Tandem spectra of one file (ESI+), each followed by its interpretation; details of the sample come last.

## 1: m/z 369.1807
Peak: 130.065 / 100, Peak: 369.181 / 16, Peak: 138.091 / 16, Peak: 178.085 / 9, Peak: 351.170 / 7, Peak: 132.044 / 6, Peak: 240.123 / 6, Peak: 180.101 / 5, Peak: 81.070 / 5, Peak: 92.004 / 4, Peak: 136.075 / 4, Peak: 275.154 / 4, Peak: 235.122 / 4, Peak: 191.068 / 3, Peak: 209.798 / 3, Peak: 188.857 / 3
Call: C21H25N2O4+; most likely C21H24N2O4 as [M+H]+. No structure assigned. Confidence 0.94. RT 260 s.
Annotated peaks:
  m/z 81.070 C6H9+
  m/z 130.065 C9H8N+
  m/z 132.044 C8H6NO+
  m/z 136.075 C8H10NO+
  m/z 138.091 C8H12NO+
  m/z 178.085 C10H12NO2+
  m/z 180.101 C10H14NO2+
  m/z 240.123 C12H18NO4+
  m/z 275.154 C19H19N2+ loss of C2H6O4
  m/z 351.170 C21H23N2O3+ loss of H2O
  m/z 369.181 C21H25N2O4+ precursor

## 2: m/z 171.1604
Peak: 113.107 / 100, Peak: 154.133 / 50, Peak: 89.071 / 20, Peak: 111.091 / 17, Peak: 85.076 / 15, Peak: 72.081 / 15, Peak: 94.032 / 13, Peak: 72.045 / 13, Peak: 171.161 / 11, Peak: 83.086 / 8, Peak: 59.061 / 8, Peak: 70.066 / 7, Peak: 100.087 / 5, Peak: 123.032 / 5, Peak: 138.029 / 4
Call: C8H19N4+; most likely C8H18N4 as [M+H]+. No structure assigned. Confidence 0.85. RT 397 s.
Annotated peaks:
  m/z 59.061 C2H7N2+
  m/z 70.066 C4H8N+
  m/z 72.081 C4H10N+ loss of C4H9N3
  m/z 83.086 C6H11+ loss of C2H8N4
  m/z 85.076 C4H9N2+ loss of C4H10N2
  m/z 100.087 C4H10N3+ loss of C4H9N
  m/z 111.091 C6H11N2+ loss of C2H8N2
  m/z 113.107 C6H13N2+ loss of C2H6N2
  m/z 154.133 C8H16N3+ loss of NH3
  m/z 171.161 C8H19N4+ precursor

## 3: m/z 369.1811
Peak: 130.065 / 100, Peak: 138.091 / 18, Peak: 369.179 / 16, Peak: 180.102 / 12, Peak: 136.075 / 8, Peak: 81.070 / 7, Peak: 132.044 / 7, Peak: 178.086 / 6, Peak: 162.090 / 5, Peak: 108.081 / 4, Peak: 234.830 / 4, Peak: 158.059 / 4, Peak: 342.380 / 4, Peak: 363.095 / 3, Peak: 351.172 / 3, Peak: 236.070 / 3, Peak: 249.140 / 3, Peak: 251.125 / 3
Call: C21H25N2O4+; most likely C21H24N2O4 as [M+H]+. No structure assigned. Confidence 0.94. RT 255 s.
Annotated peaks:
  m/z 81.070 C6H9+
  m/z 108.081 C7H10N+
  m/z 130.065 C9H8N+
  m/z 132.044 C8H6NO+
  m/z 136.075 C8H10NO+
  m/z 138.091 C8H12NO+
  m/z 178.086 C10H12NO2+
  m/z 180.102 C10H14NO2+
  m/z 369.179 C21H25N2O4+ precursor

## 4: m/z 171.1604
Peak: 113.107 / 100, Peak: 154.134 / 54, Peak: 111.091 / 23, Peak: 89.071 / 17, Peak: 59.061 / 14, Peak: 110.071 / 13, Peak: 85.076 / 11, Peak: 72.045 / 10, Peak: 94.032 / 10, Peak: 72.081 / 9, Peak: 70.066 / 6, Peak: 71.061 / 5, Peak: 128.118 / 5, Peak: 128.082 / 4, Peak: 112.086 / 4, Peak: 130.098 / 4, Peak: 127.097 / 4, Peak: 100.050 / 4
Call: C8H19N4+; most likely C8H18N4 as [M+H]+. No structure assigned. Confidence 0.85. RT 417 s.
Annotated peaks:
  m/z 59.061 C2H7N2+
  m/z 70.066 C4H8N+
  m/z 71.061 C3H7N2+
  m/z 72.081 C4H10N+ loss of C4H9N3
  m/z 85.076 C4H9N2+ loss of C4H10N2
  m/z 111.091 C6H11N2+ loss of C2H8N2
  m/z 113.107 C6H13N2+ loss of C2H6N2
  m/z 128.118 C6H14N3+ loss of C2H5N
  m/z 154.134 C8H16N3+ loss of NH3

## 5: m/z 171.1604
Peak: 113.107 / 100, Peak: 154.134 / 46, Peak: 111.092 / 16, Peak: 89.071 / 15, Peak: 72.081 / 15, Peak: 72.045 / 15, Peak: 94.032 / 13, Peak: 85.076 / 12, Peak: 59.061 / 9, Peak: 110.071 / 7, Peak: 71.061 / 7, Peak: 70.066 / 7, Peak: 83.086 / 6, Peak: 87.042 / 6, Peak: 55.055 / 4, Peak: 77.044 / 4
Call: C8H19N4+; most likely C8H18N4 as [M+H]+. No structure assigned. Confidence 0.85. RT 392 s.
Annotated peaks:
  m/z 55.055 C4H7+
  m/z 59.061 C2H7N2+
  m/z 70.066 C4H8N+
  m/z 71.061 C3H7N2+
  m/z 72.081 C4H10N+ loss of C4H9N3
  m/z 83.086 C6H11+ loss of C2H8N4
  m/z 85.076 C4H9N2+ loss of C4H10N2
  m/z 111.092 C6H11N2+ loss of C2H8N2
  m/z 113.107 C6H13N2+ loss of C2H6N2
  m/z 154.134 C8H16N3+ loss of NH3

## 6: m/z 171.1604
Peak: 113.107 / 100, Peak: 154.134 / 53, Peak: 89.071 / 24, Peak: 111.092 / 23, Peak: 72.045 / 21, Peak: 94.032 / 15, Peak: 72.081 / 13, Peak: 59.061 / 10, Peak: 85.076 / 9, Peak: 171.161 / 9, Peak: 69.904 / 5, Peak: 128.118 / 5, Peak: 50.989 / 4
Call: C8H19N4+; most likely C8H18N4 as [M+H]+. No structure assigned. Confidence 0.84. RT 395 s.
Annotated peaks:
  m/z 59.061 C2H7N2+
  m/z 72.081 C4H10N+ loss of C4H9N3
  m/z 85.076 C4H9N2+ loss of C4H10N2
  m/z 111.092 C6H11N2+ loss of C2H8N2
  m/z 113.107 C6H13N2+ loss of C2H6N2
  m/z 128.118 C6H14N3+ loss of C2H5N
  m/z 154.134 C8H16N3+ loss of NH3
  m/z 171.161 C8H19N4+ precursor

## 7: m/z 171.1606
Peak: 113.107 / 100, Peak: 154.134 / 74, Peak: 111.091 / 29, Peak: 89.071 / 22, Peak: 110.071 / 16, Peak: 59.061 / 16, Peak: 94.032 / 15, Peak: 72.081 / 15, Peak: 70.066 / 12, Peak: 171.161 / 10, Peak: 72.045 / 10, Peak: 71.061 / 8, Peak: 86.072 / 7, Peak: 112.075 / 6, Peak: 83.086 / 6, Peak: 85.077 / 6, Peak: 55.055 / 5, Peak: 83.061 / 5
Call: C8H19N4+; most likely C8H18N4 as [M+H]+. No structure assigned. Confidence 0.85. RT 429 s.
Annotated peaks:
  m/z 55.055 C4H7+
  m/z 59.061 C2H7N2+
  m/z 70.066 C4H8N+
  m/z 71.061 C3H7N2+
  m/z 72.081 C4H10N+ loss of C4H9N3
  m/z 83.061 C4H7N2+ loss of C4H12N2
  m/z 83.086 C6H11+ loss of C2H8N4
  m/z 85.077 C4H9N2+ loss of C4H10N2
  m/z 86.072 C3H8N3+ loss of C5H11N
  m/z 111.091 C6H11N2+ loss of C2H8N2
  m/z 113.107 C6H13N2+ loss of C2H6N2
  m/z 154.134 C8H16N3+ loss of NH3
  m/z 171.161 C8H19N4+ precursor

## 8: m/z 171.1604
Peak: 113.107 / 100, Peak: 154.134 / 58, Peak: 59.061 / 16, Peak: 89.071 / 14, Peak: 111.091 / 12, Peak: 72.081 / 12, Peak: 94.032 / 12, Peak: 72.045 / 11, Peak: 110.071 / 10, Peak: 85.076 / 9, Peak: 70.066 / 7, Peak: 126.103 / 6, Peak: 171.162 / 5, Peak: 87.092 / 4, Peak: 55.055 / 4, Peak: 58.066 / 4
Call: C8H19N4+; most likely C8H18N4 as [M+H]+. No structure assigned. Confidence 0.85. RT 411 s.
Annotated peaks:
  m/z 59.061 C2H7N2+
  m/z 70.066 C4H8N+
  m/z 72.081 C4H10N+ loss of C4H9N3
  m/z 85.076 C4H9N2+ loss of C4H10N2
  m/z 87.092 C4H11N2+ loss of C4H8N2
  m/z 111.091 C6H11N2+ loss of C2H8N2
  m/z 113.107 C6H13N2+ loss of C2H6N2
  m/z 126.103 C6H12N3+ loss of C2H7N
  m/z 154.134 C8H16N3+ loss of NH3
  m/z 171.162 C8H19N4+ precursor

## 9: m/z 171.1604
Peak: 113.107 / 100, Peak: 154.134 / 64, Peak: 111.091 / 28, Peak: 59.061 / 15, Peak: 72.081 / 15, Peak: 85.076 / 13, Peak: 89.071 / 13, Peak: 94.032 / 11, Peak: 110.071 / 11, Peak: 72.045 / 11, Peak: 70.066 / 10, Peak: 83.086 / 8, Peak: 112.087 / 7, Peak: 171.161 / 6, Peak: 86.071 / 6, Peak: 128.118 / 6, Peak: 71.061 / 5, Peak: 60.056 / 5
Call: C8H19N4+; most likely C8H18N4 as [M+H]+. No structure assigned. Confidence 0.85. RT 424 s.
Annotated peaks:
  m/z 59.061 C2H7N2+
  m/z 70.066 C4H8N+
  m/z 71.061 C3H7N2+
  m/z 72.081 C4H10N+ loss of C4H9N3
  m/z 83.086 C6H11+ loss of C2H8N4
  m/z 85.076 C4H9N2+ loss of C4H10N2
  m/z 86.071 C3H8N3+ loss of C5H11N
  m/z 111.091 C6H11N2+ loss of C2H8N2
  m/z 112.087 C5H10N3+ loss of C3H9N
  m/z 113.107 C6H13N2+ loss of C2H6N2
  m/z 128.118 C6H14N3+ loss of C2H5N
  m/z 154.134 C8H16N3+ loss of NH3
  m/z 171.161 C8H19N4+ precursor

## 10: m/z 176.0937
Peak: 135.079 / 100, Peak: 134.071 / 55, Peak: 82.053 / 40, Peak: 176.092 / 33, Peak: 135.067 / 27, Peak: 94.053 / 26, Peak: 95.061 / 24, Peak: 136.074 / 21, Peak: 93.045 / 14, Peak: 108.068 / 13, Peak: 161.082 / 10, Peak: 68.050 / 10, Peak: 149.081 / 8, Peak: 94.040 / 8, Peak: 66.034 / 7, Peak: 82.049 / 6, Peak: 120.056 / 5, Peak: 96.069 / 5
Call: Ion formula C8H10N5+; adduct and structure open. Confidence 0.99. RT 423 s.
Annotated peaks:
  m/z 66.034 C4H4N+
  m/z 68.050 C4H6N+
  m/z 93.045 C5H5N2+ loss of C3H5N3
  m/z 94.040 C4H4N3+ loss of C4H6N2
  m/z 94.053 C5H6N2+•
  m/z 95.061 C5H7N2+ loss of C3H3N3
  m/z 108.068 C6H8N2+•
  m/z 120.056 C6H6N3+ loss of C2H4N2
  m/z 134.071 C7H8N3+ loss of CH2N2
  m/z 135.067 C6H7N4+ loss of C2H3N
  m/z 135.079 C7H9N3+•
  m/z 136.074 C6H8N4+•
  m/z 149.081 C7H9N4+ loss of HCN
  m/z 176.092 C8H10N5+ precursor

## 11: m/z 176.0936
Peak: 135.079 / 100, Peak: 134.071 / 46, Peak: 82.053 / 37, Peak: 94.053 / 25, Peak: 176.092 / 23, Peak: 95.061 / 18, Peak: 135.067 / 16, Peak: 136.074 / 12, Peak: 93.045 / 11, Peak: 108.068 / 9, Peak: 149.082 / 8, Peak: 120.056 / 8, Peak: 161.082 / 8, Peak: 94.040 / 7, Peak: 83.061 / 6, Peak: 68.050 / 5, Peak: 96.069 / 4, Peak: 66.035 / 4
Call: Ion formula C8H10N5+; adduct and structure open. Confidence 0.99. RT 428 s.
Annotated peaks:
  m/z 68.050 C4H6N+
  m/z 83.061 C4H7N2+ loss of C4H3N3
  m/z 93.045 C5H5N2+ loss of C3H5N3
  m/z 94.040 C4H4N3+ loss of C4H6N2
  m/z 94.053 C5H6N2+•
  m/z 95.061 C5H7N2+ loss of C3H3N3
  m/z 120.056 C6H6N3+ loss of C2H4N2
  m/z 134.071 C7H8N3+ loss of CH2N2
  m/z 135.067 C6H7N4+ loss of C2H3N
  m/z 135.079 C7H9N3+•
  m/z 149.082 C7H9N4+ loss of HCN
  m/z 176.092 C8H10N5+ precursor

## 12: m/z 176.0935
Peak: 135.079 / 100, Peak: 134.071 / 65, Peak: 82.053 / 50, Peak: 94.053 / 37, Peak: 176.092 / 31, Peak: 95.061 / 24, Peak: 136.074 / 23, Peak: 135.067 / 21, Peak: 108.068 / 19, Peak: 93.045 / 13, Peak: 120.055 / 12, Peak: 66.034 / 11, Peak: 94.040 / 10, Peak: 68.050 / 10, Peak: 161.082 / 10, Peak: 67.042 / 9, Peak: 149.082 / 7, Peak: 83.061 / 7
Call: Ion formula C8H10N5+; adduct and structure open. Confidence 0.99. RT 425 s.
Annotated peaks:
  m/z 66.034 C4H4N+
  m/z 68.050 C4H6N+
  m/z 83.061 C4H7N2+ loss of C4H3N3
  m/z 93.045 C5H5N2+ loss of C3H5N3
  m/z 94.040 C4H4N3+ loss of C4H6N2
  m/z 94.053 C5H6N2+•
  m/z 95.061 C5H7N2+ loss of C3H3N3
  m/z 108.068 C6H8N2+•
  m/z 120.055 C6H6N3+ loss of C2H4N2
  m/z 134.071 C7H8N3+ loss of CH2N2
  m/z 135.067 C6H7N4+ loss of C2H3N
  m/z 135.079 C7H9N3+•
  m/z 136.074 C6H8N4+•
  m/z 149.082 C7H9N4+ loss of HCN
  m/z 176.092 C8H10N5+ precursor

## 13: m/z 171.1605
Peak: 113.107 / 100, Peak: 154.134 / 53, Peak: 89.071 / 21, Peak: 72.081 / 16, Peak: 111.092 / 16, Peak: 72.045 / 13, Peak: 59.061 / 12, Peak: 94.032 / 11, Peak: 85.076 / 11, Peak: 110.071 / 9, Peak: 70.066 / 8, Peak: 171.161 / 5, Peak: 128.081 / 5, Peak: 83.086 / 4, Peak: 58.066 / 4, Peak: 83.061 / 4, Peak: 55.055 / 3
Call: C8H19N4+; most likely C8H18N4 as [M+H]+. No structure assigned. Confidence 0.85. RT 402 s.
Annotated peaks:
  m/z 58.066 C3H8N+
  m/z 59.061 C2H7N2+
  m/z 70.066 C4H8N+
  m/z 72.081 C4H10N+ loss of C4H9N3
  m/z 83.086 C6H11+ loss of C2H8N4
  m/z 85.076 C4H9N2+ loss of C4H10N2
  m/z 111.092 C6H11N2+ loss of C2H8N2
  m/z 113.107 C6H13N2+ loss of C2H6N2
  m/z 154.134 C8H16N3+ loss of NH3
  m/z 171.161 C8H19N4+ precursor

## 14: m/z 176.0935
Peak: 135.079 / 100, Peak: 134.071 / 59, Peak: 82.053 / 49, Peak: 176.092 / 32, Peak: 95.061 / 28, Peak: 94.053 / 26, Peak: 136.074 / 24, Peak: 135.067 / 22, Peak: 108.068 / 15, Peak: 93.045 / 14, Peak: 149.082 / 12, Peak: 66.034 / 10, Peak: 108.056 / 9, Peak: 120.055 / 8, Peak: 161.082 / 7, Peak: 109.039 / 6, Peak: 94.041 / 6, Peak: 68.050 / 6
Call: Ion formula C8H10N5+; adduct and structure open. Confidence 0.99. RT 417 s.
Annotated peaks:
  m/z 66.034 C4H4N+
  m/z 68.050 C4H6N+
  m/z 93.045 C5H5N2+ loss of C3H5N3
  m/z 94.041 C4H4N3+ loss of C4H6N2
  m/z 94.053 C5H6N2+•
  m/z 95.061 C5H7N2+ loss of C3H3N3
  m/z 108.056 C5H6N3+ loss of C3H4N2
  m/z 108.068 C6H8N2+•
  m/z 120.055 C6H6N3+ loss of C2H4N2
  m/z 134.071 C7H8N3+ loss of CH2N2
  m/z 135.067 C6H7N4+ loss of C2H3N
  m/z 135.079 C7H9N3+•
  m/z 136.074 C6H8N4+•
  m/z 149.082 C7H9N4+ loss of HCN
  m/z 176.092 C8H10N5+ precursor

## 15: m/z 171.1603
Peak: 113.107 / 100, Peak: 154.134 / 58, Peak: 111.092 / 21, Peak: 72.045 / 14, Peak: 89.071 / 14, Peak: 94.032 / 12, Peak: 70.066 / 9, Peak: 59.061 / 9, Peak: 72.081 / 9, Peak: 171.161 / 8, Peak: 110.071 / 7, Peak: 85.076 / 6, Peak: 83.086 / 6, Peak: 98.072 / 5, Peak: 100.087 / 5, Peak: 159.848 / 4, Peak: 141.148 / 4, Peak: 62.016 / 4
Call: C8H19N4+; most likely C8H18N4 as [M+H]+. No structure assigned. Confidence 0.84. RT 414 s.
Annotated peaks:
  m/z 59.061 C2H7N2+
  m/z 70.066 C4H8N+
  m/z 72.081 C4H10N+ loss of C4H9N3
  m/z 83.086 C6H11+ loss of C2H8N4
  m/z 85.076 C4H9N2+ loss of C4H10N2
  m/z 98.072 C4H8N3+ loss of C4H11N
  m/z 100.087 C4H10N3+ loss of C4H9N
  m/z 111.092 C6H11N2+ loss of C2H8N2
  m/z 113.107 C6H13N2+ loss of C2H6N2
  m/z 154.134 C8H16N3+ loss of NH3
  m/z 171.161 C8H19N4+ precursor

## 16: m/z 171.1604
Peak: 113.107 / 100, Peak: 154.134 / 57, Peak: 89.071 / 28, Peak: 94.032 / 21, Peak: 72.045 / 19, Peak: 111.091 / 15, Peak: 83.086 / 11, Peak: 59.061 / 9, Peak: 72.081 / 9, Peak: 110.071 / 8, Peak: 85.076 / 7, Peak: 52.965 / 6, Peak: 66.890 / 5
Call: C8H19N4+; most likely C8H18N4 as [M+H]+. No structure assigned. Confidence 0.84. RT 390 s.
Annotated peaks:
  m/z 59.061 C2H7N2+
  m/z 72.081 C4H10N+ loss of C4H9N3
  m/z 83.086 C6H11+ loss of C2H8N4
  m/z 85.076 C4H9N2+ loss of C4H10N2
  m/z 111.091 C6H11N2+ loss of C2H8N2
  m/z 113.107 C6H13N2+ loss of C2H6N2
  m/z 154.134 C8H16N3+ loss of NH3

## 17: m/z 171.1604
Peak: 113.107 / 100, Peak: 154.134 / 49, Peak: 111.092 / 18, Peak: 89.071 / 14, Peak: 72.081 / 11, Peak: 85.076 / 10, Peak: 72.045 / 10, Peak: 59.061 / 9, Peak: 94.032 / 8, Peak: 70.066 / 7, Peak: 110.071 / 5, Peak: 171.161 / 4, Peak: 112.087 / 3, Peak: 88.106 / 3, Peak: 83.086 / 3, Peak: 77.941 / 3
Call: C8H19N4+; most likely C8H18N4 as [M+H]+. No structure assigned. Confidence 0.85. RT 405 s.
Annotated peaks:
  m/z 59.061 C2H7N2+
  m/z 70.066 C4H8N+
  m/z 72.081 C4H10N+ loss of C4H9N3
  m/z 85.076 C4H9N2+ loss of C4H10N2
  m/z 111.092 C6H11N2+ loss of C2H8N2
  m/z 113.107 C6H13N2+ loss of C2H6N2
  m/z 154.134 C8H16N3+ loss of NH3
  m/z 171.161 C8H19N4+ precursor

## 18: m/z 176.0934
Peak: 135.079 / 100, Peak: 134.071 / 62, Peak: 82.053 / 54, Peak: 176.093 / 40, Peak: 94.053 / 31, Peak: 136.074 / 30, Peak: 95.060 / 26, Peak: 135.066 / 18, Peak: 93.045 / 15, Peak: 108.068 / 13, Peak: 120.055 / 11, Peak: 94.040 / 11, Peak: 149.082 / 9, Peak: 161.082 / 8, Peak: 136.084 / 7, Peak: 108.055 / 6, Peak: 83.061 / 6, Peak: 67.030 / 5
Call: Ion formula C8H10N5+; adduct and structure open. Confidence 0.99. RT 420 s.
Annotated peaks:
  m/z 67.030 C3H3N2+
  m/z 83.061 C4H7N2+ loss of C4H3N3
  m/z 93.045 C5H5N2+ loss of C3H5N3
  m/z 94.040 C4H4N3+ loss of C4H6N2
  m/z 94.053 C5H6N2+•
  m/z 95.060 C5H7N2+ loss of C3H3N3
  m/z 108.055 C5H6N3+ loss of C3H4N2
  m/z 108.068 C6H8N2+•
  m/z 120.055 C6H6N3+ loss of C2H4N2
  m/z 134.071 C7H8N3+ loss of CH2N2
  m/z 135.066 C6H7N4+ loss of C2H3N
  m/z 135.079 C7H9N3+•
  m/z 136.074 C6H8N4+•
  m/z 149.082 C7H9N4+ loss of HCN
  m/z 176.093 C8H10N5+ precursor

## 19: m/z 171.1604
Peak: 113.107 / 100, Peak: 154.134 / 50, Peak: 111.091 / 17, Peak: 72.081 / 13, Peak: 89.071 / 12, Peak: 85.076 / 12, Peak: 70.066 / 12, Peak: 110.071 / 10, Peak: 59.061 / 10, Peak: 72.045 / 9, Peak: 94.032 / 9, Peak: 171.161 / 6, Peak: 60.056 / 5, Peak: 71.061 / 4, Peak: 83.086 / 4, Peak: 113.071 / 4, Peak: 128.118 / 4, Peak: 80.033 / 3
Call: C8H19N4+; most likely C8H18N4 as [M+H]+. No structure assigned. Confidence 0.85. RT 419 s.
Annotated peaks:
  m/z 59.061 C2H7N2+
  m/z 70.066 C4H8N+
  m/z 71.061 C3H7N2+
  m/z 72.081 C4H10N+ loss of C4H9N3
  m/z 83.086 C6H11+ loss of C2H8N4
  m/z 85.076 C4H9N2+ loss of C4H10N2
  m/z 111.091 C6H11N2+ loss of C2H8N2
  m/z 113.107 C6H13N2+ loss of C2H6N2
  m/z 154.134 C8H16N3+ loss of NH3
  m/z 171.161 C8H19N4+ precursor

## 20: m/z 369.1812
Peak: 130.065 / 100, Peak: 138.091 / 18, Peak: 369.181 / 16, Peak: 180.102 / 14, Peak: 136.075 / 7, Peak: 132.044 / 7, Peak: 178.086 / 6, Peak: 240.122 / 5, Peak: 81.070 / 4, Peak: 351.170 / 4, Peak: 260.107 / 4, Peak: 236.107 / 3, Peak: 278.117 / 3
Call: C21H25N2O4+; most likely C21H24N2O4 as [M+H]+. No structure assigned. Confidence 0.93. RT 258 s.
Annotated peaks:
  m/z 81.070 C6H9+
  m/z 130.065 C9H8N+
  m/z 132.044 C8H6NO+
  m/z 136.075 C8H10NO+
  m/z 138.091 C8H12NO+
  m/z 178.086 C10H12NO2+
  m/z 180.102 C10H14NO2+
  m/z 240.122 C12H18NO4+
  m/z 260.107 C18H14NO+
  m/z 351.170 C21H23N2O3+ loss of H2O
  m/z 369.181 C21H25N2O4+ precursor

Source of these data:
Mass spectrometer: LTQ Orbitrap
Sample metadata: method: positive mode, LTQ Orbitrap; material: pure plant-isolated natural compound; run type: standard
Study: MSMS-Chooser-[PF017811-01]
Tags: Natural Products, Plant isolated compounds, Pure compounds
